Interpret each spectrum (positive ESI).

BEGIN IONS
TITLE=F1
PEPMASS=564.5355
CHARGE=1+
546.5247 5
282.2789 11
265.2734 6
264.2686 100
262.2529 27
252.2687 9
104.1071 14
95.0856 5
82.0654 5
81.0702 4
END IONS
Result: Cer 18:1;O2/18:1, C36H69NO3, [M+H]+; ceramide by its class-specific fragments. Double-bond positions are not determined. RT = 346 s.
Assigned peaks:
  81.0702 C6H9+
  82.0654 C5H8N+
  95.0856 C7H11+
  252.2687 C17H34N+
  262.2529 C18H32N+
  264.2686 C18H34N+
  282.2789 C18H36NO+
  546.5247 C36H68NO2+ (loss of H2O)

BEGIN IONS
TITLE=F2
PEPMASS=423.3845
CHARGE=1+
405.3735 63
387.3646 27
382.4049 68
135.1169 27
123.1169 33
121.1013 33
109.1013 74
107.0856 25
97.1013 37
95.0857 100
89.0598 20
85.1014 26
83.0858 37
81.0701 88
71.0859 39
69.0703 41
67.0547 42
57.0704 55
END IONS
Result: Ion formula C27H51O3+; adduct and structure open. Class: Fatty Acyls. Estimated probability 0.98. RT = 349 s.
Assigned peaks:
  57.0704 C4H9+
  67.0547 C5H7+
  69.0703 C5H9+
  71.0859 C5H11+
  81.0701 C6H9+
  83.0858 C6H11+
  85.1014 C6H13+
  95.0857 C7H11+
  97.1013 C7H13+
  107.0856 C8H11+
  109.1013 C8H13+
  123.1169 C9H15+
  135.1169 C10H15+
  387.3646 C27H47O+ (loss of 2 H2O)
  405.3735 C27H49O2+ (loss of H2O)

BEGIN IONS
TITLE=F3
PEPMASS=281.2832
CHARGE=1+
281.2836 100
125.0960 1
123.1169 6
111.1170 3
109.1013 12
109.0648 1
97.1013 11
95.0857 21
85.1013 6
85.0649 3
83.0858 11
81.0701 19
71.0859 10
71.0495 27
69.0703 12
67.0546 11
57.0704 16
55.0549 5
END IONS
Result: Ion formula C19H37O+; adduct and structure open. Estimated probability 1.00. RT = 350 s.
Assigned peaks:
  55.0549 C4H7+
  57.0704 C4H9+
  67.0546 C5H7+
  69.0703 C5H9+
  71.0495 C4H7O+
  71.0859 C5H11+
  81.0701 C6H9+
  83.0858 C6H11+ (loss of C13H26O)
  85.0649 C5H9O+ (loss of C14H28)
  85.1013 C6H13+ (loss of C13H24O)
  95.0857 C7H11+ (loss of C12H26O)
  97.1013 C7H13+ (loss of C12H24O)
  109.1013 C8H13+ (loss of C11H24O)
  111.1170 C8H15+ (loss of C11H22O)
  123.1169 C9H15+ (loss of C10H22O)
  281.2836 precursor

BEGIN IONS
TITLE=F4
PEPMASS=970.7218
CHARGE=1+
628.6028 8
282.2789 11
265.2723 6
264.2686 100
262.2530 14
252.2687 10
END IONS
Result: C54H100NO13+; most likely C54H99NO13 as [M+H]+. No structure assigned. Class: Sphingolipids. Estimated probability 0.97. RT = 357 s.
Assigned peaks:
  252.2687 C17H34N+
  262.2530 C18H32N+
  264.2686 C18H34N+
  282.2789 C18H36NO+
  628.6028 C42H78NO2+

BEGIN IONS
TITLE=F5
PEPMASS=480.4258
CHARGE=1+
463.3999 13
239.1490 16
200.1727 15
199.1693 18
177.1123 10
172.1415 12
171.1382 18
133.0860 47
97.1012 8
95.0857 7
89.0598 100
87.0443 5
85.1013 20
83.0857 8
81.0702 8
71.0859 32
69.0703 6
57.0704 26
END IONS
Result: C26H58NO6+; most likely C26H54O6 as [M+NH4]+. No structure assigned. Class: Organooxygen compounds. Estimated probability 0.96. RT = 358 s.
Assigned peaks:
  57.0704 C4H9+
  69.0703 C5H9+
  71.0859 C5H11+
  81.0702 C6H9+
  83.0857 C6H11+
  85.1013 C6H13+
  87.0443 C4H7O2+
  95.0857 C7H11+
  97.1012 C7H13+
  171.1382 C10H19O2+
  199.1693 C12H23O2+
  239.1490 C10H23O6+
  463.3999 C26H55O6+ (loss of NH3)
Structure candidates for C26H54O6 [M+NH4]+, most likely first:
  2-[2-[2-[2-(2-hexadecoxyethoxy)ethoxy]ethoxy]ethoxy]ethanol, CCCCCCCCCCCCCCCCOCCOCCOCCOCCOCCO (0.48)
  not listed (0.52)

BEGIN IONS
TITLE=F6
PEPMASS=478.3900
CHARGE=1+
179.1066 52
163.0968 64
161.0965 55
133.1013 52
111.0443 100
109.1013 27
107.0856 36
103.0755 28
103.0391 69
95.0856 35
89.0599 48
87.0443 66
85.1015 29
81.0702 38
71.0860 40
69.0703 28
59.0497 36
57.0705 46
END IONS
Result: Ion formula C29H52NO4+; adduct and structure open. Estimated probability 0.99. RT = 367 s.
Assigned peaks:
  57.0705 C4H9+
  59.0497 C3H7O+
  69.0703 C5H9+
  71.0860 C5H11+
  81.0702 C6H9+
  85.1015 C6H13+
  87.0443 C4H7O2+
  95.0856 C7H11+
  103.0391 C4H7O3+
  103.0755 C5H11O2+
  107.0856 C8H11+
  109.1013 C8H13+
  111.0443 C6H7O2+
  161.0965 C11H13O+
  163.0968 C7H15O4+
  179.1066 C11H15O2+

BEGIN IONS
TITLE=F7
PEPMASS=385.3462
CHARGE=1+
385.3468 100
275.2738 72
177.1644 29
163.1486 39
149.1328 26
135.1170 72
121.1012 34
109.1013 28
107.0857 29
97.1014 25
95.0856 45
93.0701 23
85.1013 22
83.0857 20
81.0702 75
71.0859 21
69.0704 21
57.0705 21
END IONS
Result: Ion formula C27H45O+; adduct and structure open. Estimated probability 0.97. RT = 371 s.
Assigned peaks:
  57.0705 C4H9+
  69.0704 C5H9+
  71.0859 C5H11+
  81.0702 C6H9+
  83.0857 C6H11+
  85.1013 C6H13+
  93.0701 C7H9+
  95.0856 C7H11+
  97.1014 C7H13+
  107.0857 C8H11+
  109.1013 C8H13+
  135.1170 C10H15+
  149.1328 C11H17+
  163.1486 C12H19+
  177.1644 C13H21+
  275.2738 C20H35+ (loss of C7H10O)
  385.3468 precursor

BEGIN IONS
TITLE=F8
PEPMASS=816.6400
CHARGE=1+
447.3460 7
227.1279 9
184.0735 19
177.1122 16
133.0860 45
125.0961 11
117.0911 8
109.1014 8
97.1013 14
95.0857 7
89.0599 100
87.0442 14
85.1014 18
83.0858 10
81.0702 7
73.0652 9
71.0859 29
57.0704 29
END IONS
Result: C42H90NO13+; most likely C42H86O13 as [M+NH4]+. No structure assigned. Class: Organooxygen compounds. Estimated probability 0.94. RT = 372 s.
Assigned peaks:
  57.0704 C4H9+
  71.0859 C5H11+
  73.0652 C4H9O+
  81.0702 C6H9+
  83.0858 C6H11+
  85.1014 C6H13+
  87.0442 C4H7O2+
  89.0599 C4H9O2+
  95.0857 C7H11+
  97.1013 C7H13+
  109.1014 C8H13+
  117.0911 C6H13O2+
  177.1122 C8H17O4+
  184.0735 C9H12O4+•
  227.1279 C12H19O4+
  447.3460 C28H47O4+
Structure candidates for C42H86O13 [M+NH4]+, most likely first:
  CCCCCCCCCCCCCCCCCCOCCOCCOCCOCCOCCOCCOCCOCCOCCOCCOCCOCCO (0.49)
  not listed (0.51)

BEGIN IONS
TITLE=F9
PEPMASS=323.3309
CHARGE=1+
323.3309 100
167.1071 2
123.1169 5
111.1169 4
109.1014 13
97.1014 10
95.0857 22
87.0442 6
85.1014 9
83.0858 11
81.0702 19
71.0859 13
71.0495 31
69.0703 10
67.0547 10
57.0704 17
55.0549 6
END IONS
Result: Ion formula C22H43O+; adduct and structure open. Estimated probability 0.99. RT = 374 s.
Assigned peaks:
  55.0549 C4H7+
  57.0704 C4H9+
  67.0547 C5H7+
  69.0703 C5H9+
  71.0495 C4H7O+
  71.0859 C5H11+
  81.0702 C6H9+
  83.0858 C6H11+
  85.1014 C6H13+
  95.0857 C7H11+
  97.1014 C7H13+
  109.1014 C8H13+
  111.1169 C8H15+
  123.1169 C9H15+
  323.3309 precursor

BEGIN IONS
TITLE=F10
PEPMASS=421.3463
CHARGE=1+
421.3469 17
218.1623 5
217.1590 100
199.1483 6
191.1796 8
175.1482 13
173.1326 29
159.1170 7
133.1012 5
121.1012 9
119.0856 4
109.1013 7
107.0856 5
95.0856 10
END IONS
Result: Ion formula C30H45O+; adduct and structure open. Estimated probability 0.98. RT = 382 s.
Assigned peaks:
  95.0856 C7H11+
  107.0856 C8H11+
  109.1013 C8H13+
  119.0856 C9H11+
  159.1170 C12H15+
  173.1326 C13H17+
  175.1482 C13H19+
  191.1796 C14H23+
  199.1483 C15H19+
  217.1590 C15H21O+
  421.3469 precursor

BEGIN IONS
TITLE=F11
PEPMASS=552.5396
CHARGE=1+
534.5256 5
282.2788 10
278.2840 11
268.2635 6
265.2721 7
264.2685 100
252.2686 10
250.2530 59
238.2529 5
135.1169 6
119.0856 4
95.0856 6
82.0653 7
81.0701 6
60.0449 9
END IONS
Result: C35H70NO3+; most likely C35H69NO3 as [M+H]+. No structure assigned. Class: Sphingolipids. Estimated probability 0.91. RT = 383 s.
Assigned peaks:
  60.0449 C2H6NO+
  81.0701 C6H9+
  82.0653 C5H8N+
  95.0856 C7H11+
  119.0856 C9H11+
  135.1169 C10H15+
  238.2529 C16H32N+
  250.2530 C17H32N+
  252.2686 C17H34N+
  264.2685 C18H34N+
  268.2635 C17H34NO+
  278.2840 C19H36N+
  282.2788 C18H36NO+
  534.5256 C35H68NO2+ (loss of H2O)

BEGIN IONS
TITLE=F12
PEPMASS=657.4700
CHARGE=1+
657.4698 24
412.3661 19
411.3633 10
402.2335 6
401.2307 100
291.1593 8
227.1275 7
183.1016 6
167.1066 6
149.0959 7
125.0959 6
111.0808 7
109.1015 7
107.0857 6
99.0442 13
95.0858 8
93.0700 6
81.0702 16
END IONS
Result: C38H66NaO7+; most likely C38H66O7 as [M+Na]+. No structure assigned. Estimated probability 0.92. RT = 389 s.
Assigned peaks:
  81.0702 C6H9+
  93.0700 C7H9+
  95.0858 C7H11+
  99.0442 C5H7O2+
  107.0857 C8H11+
  109.1015 C8H13+
  111.0808 C7H11O+
  149.0959 C10H13O+
  167.1066 C10H15O2+
  183.1016 C10H15O3+
  227.1275 C12H19O4+
  291.1593 C17H23O4+
  401.2307 C22H34NaO5+
  411.3633 C29H47O+
  657.4698 precursor

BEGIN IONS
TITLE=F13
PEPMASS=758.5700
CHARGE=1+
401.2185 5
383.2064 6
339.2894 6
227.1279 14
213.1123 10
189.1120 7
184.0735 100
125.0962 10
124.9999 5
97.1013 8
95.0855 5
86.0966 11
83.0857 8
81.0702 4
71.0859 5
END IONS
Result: Fragments are those of a phosphatidylcholine. Mass fits PC 34:2, C42H80NO8P, as [M+H]+. RT = 404 s.
Assigned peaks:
  71.0859 C5H11+
  81.0702 C6H9+
  83.0857 C6H11+
  86.0966 C5H12N+
  95.0855 C7H11+
  97.1013 C7H13+
  124.9999 C2H6O4P+
  184.0735 C5H15NO4P+
  189.1120 C9H17O4+
  213.1123 C11H17O4+
  227.1279 C12H19O4+
  339.2894 C21H39O3+

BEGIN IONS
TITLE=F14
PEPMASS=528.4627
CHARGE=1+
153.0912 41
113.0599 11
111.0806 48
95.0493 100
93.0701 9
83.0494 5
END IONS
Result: Formula only (level 4): ion C31H62NO5+; adduct uncertain. RT = 405 s.
Assigned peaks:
  83.0494 C5H7O+
  93.0701 C7H9+
  95.0493 C6H7O+
  111.0806 C7H11O+
  113.0599 C6H9O2+
  153.0912 C9H13O2+

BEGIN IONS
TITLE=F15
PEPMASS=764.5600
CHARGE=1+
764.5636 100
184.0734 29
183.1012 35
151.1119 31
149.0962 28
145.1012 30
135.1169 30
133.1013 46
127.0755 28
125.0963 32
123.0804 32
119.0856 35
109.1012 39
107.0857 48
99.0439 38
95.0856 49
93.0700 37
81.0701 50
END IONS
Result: Level 3: PC O-36:6 | C44H78NO7P | [M+H]+. RT = 407 s.
Assigned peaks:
  81.0701 C6H9+
  93.0700 C7H9+
  95.0856 C7H11+
  99.0439 C5H7O2+
  107.0857 C8H11+
  109.1012 C8H13+
  119.0856 C9H11+
  127.0755 C7H11O2+
  135.1169 C10H15+
  145.1012 C11H13+
  149.0962 C10H13O+
  151.1119 C10H15O+
  183.1012 C10H15O3+
  184.0734 C5H15NO4P+
  764.5636 precursor

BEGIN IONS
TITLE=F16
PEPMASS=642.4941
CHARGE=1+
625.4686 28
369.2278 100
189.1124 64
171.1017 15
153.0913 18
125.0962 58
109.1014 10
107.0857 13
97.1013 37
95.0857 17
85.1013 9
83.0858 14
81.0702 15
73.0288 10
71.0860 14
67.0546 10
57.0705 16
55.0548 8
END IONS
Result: C36H68NO8+; most likely C36H64O8 as [M+NH4]+. No structure assigned. This ion alone may not settle the call. Estimated probability 0.77. RT = 412 s.
Assigned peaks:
  55.0548 C4H7+
  57.0705 C4H9+
  67.0546 C5H7+
  71.0860 C5H11+
  73.0288 C3H5O2+
  81.0702 C6H9+
  83.0858 C6H11+
  85.1013 C6H13+
  95.0857 C7H11+
  97.1013 C7H13+
  107.0857 C8H11+
  109.1014 C8H13+
  153.0913 C9H13O2+
  171.1017 C9H15O3+
  189.1124 C9H17O4+
  369.2278 C20H33O6+
  625.4686 C36H65O8+ (loss of NH3)

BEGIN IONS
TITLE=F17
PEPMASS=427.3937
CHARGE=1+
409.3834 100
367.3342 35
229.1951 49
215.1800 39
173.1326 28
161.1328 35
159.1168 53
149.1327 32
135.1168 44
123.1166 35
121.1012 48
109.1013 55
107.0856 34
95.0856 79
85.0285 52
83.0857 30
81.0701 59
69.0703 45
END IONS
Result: C30H51O+; most likely C30H50O as [M+H]+. No structure assigned. Estimated probability 0.93. RT = 415 s.
Assigned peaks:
  69.0703 C5H9+
  81.0701 C6H9+
  83.0857 C6H11+
  95.0856 C7H11+
  107.0856 C8H11+
  109.1013 C8H13+
  123.1166 C9H15+
  135.1168 C10H15+
  149.1327 C11H17+
  159.1168 C12H15+
  161.1328 C12H17+
  173.1326 C13H17+
  215.1800 C16H23+
  229.1951 C17H25+ (loss of C13H26O)
  409.3834 C30H49+ (loss of H2O)
Structure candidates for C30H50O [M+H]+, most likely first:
  Citrostadienol, CC=C(CCC(C)C1CCC2C3=CCC4C(C)C(O)CCC4(C)C3CCC21C)C(C)C (0.13)
  obtusifoliol, C=C(CCC(C)C1CCC2(C)C3=C(CCC12C)C1(C)CCC(O)C(C)C1CC3)C(C)C (0.07)
  not listed (0.80)

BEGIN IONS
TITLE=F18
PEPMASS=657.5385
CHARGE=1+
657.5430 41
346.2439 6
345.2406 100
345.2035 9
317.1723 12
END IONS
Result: Unassigned. RT = 437 s

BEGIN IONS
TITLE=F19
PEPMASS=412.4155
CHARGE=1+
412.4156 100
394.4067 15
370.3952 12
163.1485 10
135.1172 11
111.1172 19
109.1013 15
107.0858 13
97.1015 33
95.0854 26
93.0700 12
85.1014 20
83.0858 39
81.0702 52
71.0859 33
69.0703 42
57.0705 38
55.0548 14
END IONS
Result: Best ion formula, uncertain: C26H54NO2+. Estimated probability 0.81. RT = 444 s.
Assigned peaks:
  55.0548 C4H7+
  57.0705 C4H9+
  69.0703 C5H9+
  71.0859 C5H11+
  81.0702 C6H9+
  83.0858 C6H11+
  85.1014 C6H13+
  93.0700 C7H9+
  95.0854 C7H11+
  97.1015 C7H13+
  107.0858 C8H11+
  109.1013 C8H13+
  111.1172 C8H15+
  135.1172 C10H15+
  163.1485 C12H19+
  394.4067 C26H52NO+ (loss of H2O)
  412.4156 precursor

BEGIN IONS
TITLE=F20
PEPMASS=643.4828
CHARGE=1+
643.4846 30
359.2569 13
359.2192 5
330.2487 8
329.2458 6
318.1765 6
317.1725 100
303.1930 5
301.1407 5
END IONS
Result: No annotation. RT = 447 s

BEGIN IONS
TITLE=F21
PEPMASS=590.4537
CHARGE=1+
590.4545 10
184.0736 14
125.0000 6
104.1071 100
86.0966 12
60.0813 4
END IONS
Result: Ion formula C32H65NO6P+; adduct and structure open. Class: Glycerophospholipids. Estimated probability 0.98. RT = 462 s.
Assigned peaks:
  60.0813 C3H10N+
  86.0966 C5H12N+
  104.1071 C5H14NO+
  125.0000 C2H6O4P+
  184.0736 C5H15NO4P+
  590.4545 precursor

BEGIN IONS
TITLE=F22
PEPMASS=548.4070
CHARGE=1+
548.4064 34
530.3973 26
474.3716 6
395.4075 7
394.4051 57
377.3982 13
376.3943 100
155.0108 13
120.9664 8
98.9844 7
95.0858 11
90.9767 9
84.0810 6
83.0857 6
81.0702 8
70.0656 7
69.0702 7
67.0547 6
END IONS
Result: Lipid LPE O-24:2 (C29H58NO6P, [M+H]+); chains and positions are not fixed. Estimated probability 0.91. RT = 462 s.
Assigned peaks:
  67.0547 C5H7+
  69.0702 C5H9+
  70.0656 C4H8N+
  81.0702 C6H9+
  83.0857 C6H11+
  84.0810 C5H10N+
  95.0858 C7H11+
  98.9844 H4O4P+
  155.0108 C3H8O5P+
  376.3943 C26H50N+ (loss of C3H9O6P)
  394.4051 C26H52NO+ (loss of C3H7O5P)
  474.3716 C26H53NO4P+ (loss of C3H6O2)
  530.3973 C29H57NO5P+ (loss of H2O)
  548.4064 precursor

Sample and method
Organism or sample type: Homo sapiens
Acquired on: Q Exactive
Preparation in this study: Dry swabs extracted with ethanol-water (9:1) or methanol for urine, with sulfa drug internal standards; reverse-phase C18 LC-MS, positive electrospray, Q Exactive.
Sample metadata: method: C18 positive ESI, Q Exactive; clinical group: healthy; material: nasal cavity; extract: ethanol-water (9:1)
Title: Amerindians UrbanizationGradient
